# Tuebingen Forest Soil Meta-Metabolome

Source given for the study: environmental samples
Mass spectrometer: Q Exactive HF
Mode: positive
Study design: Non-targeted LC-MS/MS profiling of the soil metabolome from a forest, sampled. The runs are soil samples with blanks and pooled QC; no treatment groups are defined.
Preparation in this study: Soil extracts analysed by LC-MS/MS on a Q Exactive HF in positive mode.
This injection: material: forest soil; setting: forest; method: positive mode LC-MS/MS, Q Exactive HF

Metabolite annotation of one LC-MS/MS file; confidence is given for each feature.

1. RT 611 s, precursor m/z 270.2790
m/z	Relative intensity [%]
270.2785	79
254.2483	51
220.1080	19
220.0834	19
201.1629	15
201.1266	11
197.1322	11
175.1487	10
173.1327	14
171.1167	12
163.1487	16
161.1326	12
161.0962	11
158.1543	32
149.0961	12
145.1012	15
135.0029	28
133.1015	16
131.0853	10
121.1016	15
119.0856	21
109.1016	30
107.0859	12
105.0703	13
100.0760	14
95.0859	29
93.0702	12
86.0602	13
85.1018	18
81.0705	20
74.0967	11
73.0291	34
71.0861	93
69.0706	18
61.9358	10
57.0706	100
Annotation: Ion formula C17H36NO+; adduct and structure open.
Peak formulas, by exact mass: 270.2785 C17H36NO+ precursor; 254.2483 C16H32NO+ loss of CH4; 158.1543 C9H20NO+; 121.1016 C9H13+; 109.1016 C8H13+; 107.0859 C8H11+; 100.0760 C5H10NO+; 95.0859 C7H11+; 93.0702 C7H9+; 86.0602 C4H8NO+; 85.1018 C6H13+; 81.0705 C6H9+; 74.0967 C4H12N+; 71.0861 C5H11+; 69.0706 C5H9+; 57.0706 C4H9+

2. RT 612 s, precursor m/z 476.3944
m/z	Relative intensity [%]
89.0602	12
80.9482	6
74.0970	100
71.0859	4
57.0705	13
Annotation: Ion formula C26H54NO6+; adduct and structure open. This ion alone may not settle the call.
Peak formulas, by exact mass: 74.0970 C4H12N+; 71.0859 C5H11+; 57.0705 C4H9+

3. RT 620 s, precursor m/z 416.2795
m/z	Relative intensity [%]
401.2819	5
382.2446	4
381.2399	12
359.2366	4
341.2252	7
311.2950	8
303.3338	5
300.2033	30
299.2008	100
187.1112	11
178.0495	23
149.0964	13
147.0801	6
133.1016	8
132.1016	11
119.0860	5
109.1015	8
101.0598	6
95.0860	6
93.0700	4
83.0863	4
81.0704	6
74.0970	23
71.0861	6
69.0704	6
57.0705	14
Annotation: Ion formula C25H38NO4+; adduct and structure open.
Peak formulas, by exact mass: 299.2008 C20H27O2+; 187.1112 C13H15O+; 178.0495 C9H8NO3+; 149.0964 C10H13O+; 147.0801 C10H11O+; 133.1016 C10H13+; 119.0860 C9H11+; 109.1015 C8H13+; 101.0598 C5H9O2+; 95.0860 C7H11+; 93.0700 C7H9+; 83.0863 C6H11+; 81.0704 C6H9+; 71.0861 C5H11+; 69.0704 C5H9+; 57.0705 C4H9+

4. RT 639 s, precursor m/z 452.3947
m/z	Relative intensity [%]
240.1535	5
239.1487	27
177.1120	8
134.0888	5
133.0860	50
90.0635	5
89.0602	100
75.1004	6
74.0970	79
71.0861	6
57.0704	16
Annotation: Ion formula C24H54NO6+; adduct and structure open.
Peak formulas, by exact mass: 239.1487 C10H23O6+; 71.0861 C5H11+; 57.0704 C4H9+

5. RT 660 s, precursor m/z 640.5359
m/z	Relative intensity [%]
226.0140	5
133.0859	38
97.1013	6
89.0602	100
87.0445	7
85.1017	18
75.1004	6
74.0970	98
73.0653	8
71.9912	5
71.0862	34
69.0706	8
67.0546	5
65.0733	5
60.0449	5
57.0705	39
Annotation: Ion formula C34H74NO9+; adduct and structure open.
Peak formulas, by exact mass: 97.1013 C7H13+; 87.0445 C4H7O2+; 85.1017 C6H13+; 73.0653 C4H9O+; 71.0862 C5H11+; 69.0706 C5H9+; 67.0546 C5H7+; 57.0705 C4H9+

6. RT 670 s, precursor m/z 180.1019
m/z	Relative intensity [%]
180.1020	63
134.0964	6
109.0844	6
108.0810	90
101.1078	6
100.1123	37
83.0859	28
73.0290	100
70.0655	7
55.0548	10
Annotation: Ion formula C10H14NO2+; adduct and structure open.
Peak formulas, by exact mass: 180.1020 C10H14NO2+ precursor; 134.0964 C9H12N+ loss of CH2O2; 108.0810 C7H10N+ loss of C3H4O2; 83.0859 C6H11+ loss of C4H3NO2; 73.0290 C3H5O2+; 70.0655 C4H8N+; 55.0548 C4H7+

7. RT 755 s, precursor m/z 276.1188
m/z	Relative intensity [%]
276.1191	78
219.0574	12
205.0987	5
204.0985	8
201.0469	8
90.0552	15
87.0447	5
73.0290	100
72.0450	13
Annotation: Ion formula C10H18N3O6+; adduct and structure open.
Peak formulas, by exact mass: 276.1191 C10H18N3O6+ precursor; 204.0985 C7H14N3O4+ loss of C3H4O2; 90.0552 C3H8NO2+; 87.0447 C4H7O2+; 73.0290 C3H5O2+; 72.0450 C3H6NO+

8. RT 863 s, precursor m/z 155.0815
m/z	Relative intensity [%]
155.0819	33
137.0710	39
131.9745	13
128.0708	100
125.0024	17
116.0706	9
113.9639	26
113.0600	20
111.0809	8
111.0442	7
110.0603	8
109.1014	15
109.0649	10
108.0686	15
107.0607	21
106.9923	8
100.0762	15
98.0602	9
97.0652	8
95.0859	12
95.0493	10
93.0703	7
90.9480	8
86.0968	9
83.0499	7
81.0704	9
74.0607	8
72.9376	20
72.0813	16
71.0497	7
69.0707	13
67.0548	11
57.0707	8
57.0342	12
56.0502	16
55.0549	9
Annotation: Likely formula C7H10N2O2 ([M+H]+, ion C7H11N2O2+).
Peak formulas, by exact mass: 155.0819 C7H11N2O2+ precursor; 137.0710 C7H9N2O+ loss of H2O; 128.0708 C6H10NO2+ loss of HCN; 116.0706 C5H10NO2+ loss of C2HN; 113.0600 C6H9O2+ loss of CH2N2; 111.0442 C6H7O2+ loss of CH4N2; 110.0603 C6H8NO+ loss of CH3NO; 108.0686 C6H8N2+•; 107.0607 C6H7N2+ loss of CH4O2; 100.0762 C5H10NO+ loss of C2HNO; 98.0602 C5H8NO+ loss of C2H3NO; 97.0652 C6H9O+ loss of CH2N2O; 95.0493 C6H7O+ loss of CH4N2O; 83.0499 C5H7O+ loss of C2H4N2O; 81.0704 C6H9+ loss of CH2N2O2; 74.0607 C3H8NO+ loss of C4H3NO; 72.0813 C4H10N+ loss of C3HNO2; 71.0497 C4H7O+ loss of C3H4N2O; 69.0707 C5H9+ loss of C2H2N2O2; 67.0548 C5H7+ loss of C2H4N2O2; 57.0707 C4H9+ loss of C3H2N2O2; 57.0342 C3H5O+ loss of C4H6N2O; 56.0502 C3H6N+ loss of C4H5NO2; 55.0549 C4H7+
